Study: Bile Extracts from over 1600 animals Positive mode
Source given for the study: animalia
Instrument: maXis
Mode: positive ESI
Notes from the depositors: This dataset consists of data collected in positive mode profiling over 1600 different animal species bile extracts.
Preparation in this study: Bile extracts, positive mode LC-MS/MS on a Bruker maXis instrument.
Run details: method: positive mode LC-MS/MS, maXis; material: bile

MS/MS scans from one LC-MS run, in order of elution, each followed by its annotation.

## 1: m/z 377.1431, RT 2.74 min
Abundant (over 25%) at m/z 243.085	377.144 [precursor].
Less abundant (5 to 25%) at m/z 172.087 [C10H10N3+]	200.077	216.079 [C16H10N+]	244.093 [C9H14N3O5+]	359.137 [C17H19N4O5+ loss of H2O].
Low abundance (up to 5%) at m/z 130.996	131.090	145.012	159.088 [C5H11N4O2+]	164.072	191.087	193.132	215.000	217.075	245.080	270.064	284.069	285.096 [C14H13N4O3+ (piece *C(O)Cn1c2nc(=O)[nH]c(=O)c-2nc2cc(C)c(C)cc21)]	300.102	300.793	337.193	359.079	360.134.
Assignment: Best structure, with high confidence: Riboflavin, Cc1cc2nc3c(=O)[nH]c(=O)nc-3n(CC(O)C(O)C(O)CO)c2cc1C (C17H20N4O6, [M+H]+). Class: Pteridines and derivatives. Estimated probability 0.92.
Structure candidates for C17H20N4O6 [M+H]+, most likely first: Riboflavin, Cc1cc2nc3c(=O)[nH]c(=O)nc-3n(CC(O)C(O)C(O)CO)c2cc1C, p=0.92; something else, p=0.08

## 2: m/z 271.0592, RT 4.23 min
Abundant (over 25%) at m/z 271.058 [precursor].
Less abundant (5 to 25%) at m/z 149.026	153.018 [C7H5O4+]	215.069 [C13H11O3+ loss of C2O2]	243.063 [C14H11O4+ loss of CO]	253.039.
Low abundance (up to 5%) at m/z 103.060	105.071	108.011	119.073	121.030 [C7H5O2+]	135.016	141.068 [C11H9+]	145.031	147.055	156.048	159.118	165.015	167.044	169.069	173.063	183.030 [C8H7O5+ loss of C7H4]	187.051	187.080	197.031	197.058 [C13H9O2+ loss of C2H2O3]	215.037	216.073	225.054 [C14H9O3+ loss of CH2O2]	227.068	244.067	254.048	255.207.
Assignment: Composition C15H11O5+; not identified further. Estimated probability 1.00.

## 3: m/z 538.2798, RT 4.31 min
Abundant (over 25%) at m/z 148.005 [C2H7NNaO3S+]	502.257	503.259.
Less abundant (5 to 25%) at m/z 337.249	484.249	504.256	518.223	519.224	520.270 [C26H43NNaO6S+ loss of H2O]	521.273	536.240	538.284 [precursor].
Low abundance (up to 5%) at m/z 126.024	149.007	149.999	159.115	175.147	199.989	201.161	202.015	283.243	309.266	338.252	367.262	413.271	480.277	481.278	485.252	500.215	522.272.
Assignment: Composition C26H45NNaO7S+; not identified further. Class: Steroids and steroid derivatives. Estimated probability 1.00.

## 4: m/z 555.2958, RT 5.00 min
Abundant (over 25%) at m/z 457.327 [C27H46NaO4+ loss of H2O4S]	458.334.
Less abundant (5 to 25%) at m/z 126.021	184.072	201.164 [C15H21+]	236.062	439.316	475.340 [C27H48NaO5+ loss of SO3]	476.339.
Low abundance (up to 5%) at m/z 145.096	159.117	161.133	163.149	175.147	185.136	187.148	189.164 [C14H21+]	199.149	215.176	321.253	339.266	459.320	502.292	504.312	520.303	522.318	536.237.
Assignment: C27H48NaO8S+; most likely C27H48O8S as [M+Na]+. No structure assigned. Class: Steroids and steroid derivatives. Estimated probability 0.92.
Structure candidates for C27H48O8S [M+Na]+, most likely first: CC(CO)C(CCC(C)C1CCC2C3C(O)CC4CC(O)CCC4(C)C3CC(O)C12C)OS(=O)(=O)O (in silico), p=0.07; CC(CCCC(CO)CO)C1CCC2C3C(O)CC4CC(OS(=O)(=O)O)CCC4(C)C3CC(O)C12C, p=0.03; something else, p=0.90

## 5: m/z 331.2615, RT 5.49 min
Abundant (over 25%) at m/z 161.133 [C12H17+]	173.131 [C13H17+]	185.131 [C14H17+]	255.210 [C19H27+ loss of C3H8O2]	295.240 [C22H31+ loss of 2 H2O].
Less abundant (5 to 25%) at m/z 95.087	105.069 [C8H9+]	107.084	109.101 [C8H13+]	119.085 [C9H11+]	121.103	123.116 [C9H15+]	131.085 [C10H11+]	133.101 [C10H13+]	135.117 [C10H15+]	145.101 [C11H13+]	147.116 [C11H15+]	149.131 [C11H17+]	157.102 [C12H13+]	159.117 [C12H15+]	171.112	175.149 [C13H19+]	187.145	189.159	199.147 [C15H19+]	201.153	203.178 [C15H23+]	213.161	215.180 [C16H23+]	227.179 [C17H23+]	231.173 [C16H23O+]	253.197 [C19H25+ loss of C3H10O2]	256.211	257.218	296.243	313.249.
Assignment: Composition C22H35O2+; not identified further. Class: Steroids and steroid derivatives. Estimated probability 1.00.
Structure candidates for C22H34O2 [M+H]+, most likely first: CC(C=O)C1CCC2C3CC=C4CC(O)CCC4(C)C3CCC12C, p=0.07; CC#CC1(O)CCC2C3CCC4CC(O)CCC4(C)C3CCC21C, p=0.05; something else, p=0.88

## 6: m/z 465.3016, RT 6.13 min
Abundant (over 25%) at m/z 95.086 [C7H11+]	107.088	109.101 [C8H13+]	119.083	121.101 [C9H13+]	133.102 [C10H13+]	135.116 [C10H15+]	145.100 [C11H13+]	147.117 [C11H15+]	149.132 [C11H17+]	159.118 [C12H15+]	161.133 [C12H17+]	173.130	175.150 [C10H23S+]	189.163 [C14H21+]	201.164 [C15H21+]	203.177	215.180 [C16H23+]	216.181	217.193 [C16H25+]	229.195 [C17H25+]	257.224 [C19H29+]	367.339	465.304 [precursor].
Less abundant (5 to 25%) at m/z 105.071 [C8H9+]	123.119	137.134 [C10H17+]	163.144	187.150 [C11H23S+]	243.211 [C18H27+]	275.133	289.144	303.160	355.194 [C19H31O4S+]	369.211 [C20H33O4S+ loss of C7H12]	385.346 [C27H45O+ loss of SO3].
Assignment: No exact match. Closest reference: 26-Hydroxycholesterol, CC(CO)CCCC(C)C1CCC2C3CC=C4CC(O)CCC4(C)C3CCC12C ([M+H-H2O]+ 385.3465), shifted by +79.9568 (+O3S). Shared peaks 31, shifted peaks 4. That gives C27H45O4S+. Probably sulfate added; the site is not known. The formula is firmer than the structure.

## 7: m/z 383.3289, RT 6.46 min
Abundant (over 25%) at m/z 145.101 [C11H13+]	147.117 [C11H15+]	159.115 [C12H15+]	161.132 [C12H17+]	254.201	255.210 [C19H27+]	256.212	365.318 [C27H41+ loss of H2O].
Less abundant (5 to 25%) at m/z 95.087 [C7H11+]	105.070 [C8H9+]	107.087	109.103	119.085 [C9H11+]	121.102 [C9H13+]	131.087	133.102 [C10H13+]	135.117 [C10H15+]	149.132 [C11H17+]	157.099	171.117 [C13H15+]	173.132 [C13H17+]	175.149 [C13H19+]	185.133 [C14H17+]	187.147 [C14H19+]	199.148 [C15H19+]	201.162 [C15H21+]	203.181 [C15H23+]	213.160	215.178 [C16H23+]	227.182	239.181 [C18H23+]	241.193 [C18H25+]	253.194 [C19H25+]	257.230	273.221 [C19H29O+]	383.329 [precursor].
Assignment: Composition C27H43O+; not identified further. Class: Steroids and steroid derivatives. Estimated probability 1.00.

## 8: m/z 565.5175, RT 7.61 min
Abundant (over 25%) at m/z 121.101 [C9H13+]	135.116 [C10H15+]	149.132 [C11H17+]	247.241 [C18H31+]	265.251 [C18H33O+].
Less abundant (5 to 25%) at m/z 95.086 [C7H11+]	97.102 [C7H13+]	107.083	109.102 [C8H13+]	111.080 [C7H11O+]	111.117 [C8H15+]	123.118	125.096 [C8H13O+]	129.093	137.130	139.112 [C9H15O+]	150.136	151.148 [C11H19+]	153.126 [C10H17O+]	163.146	165.163 [C12H21+]	167.141 [C11H19O+]	177.162 [C13H21+]	181.159 [C12H21O+]	191.182	195.173 [C13H23O+]	199.167	205.191	209.189 [C14H25O+]	223.209	248.243	266.253	283.261 [C18H35O2+]	529.491.
Low abundance (up to 5%) at m/z 97.064 [C6H9O+]	530.484.
Assignment: Composition C36H69O4+; not identified further. Class: Fatty Acyls. Estimated probability 1.00.
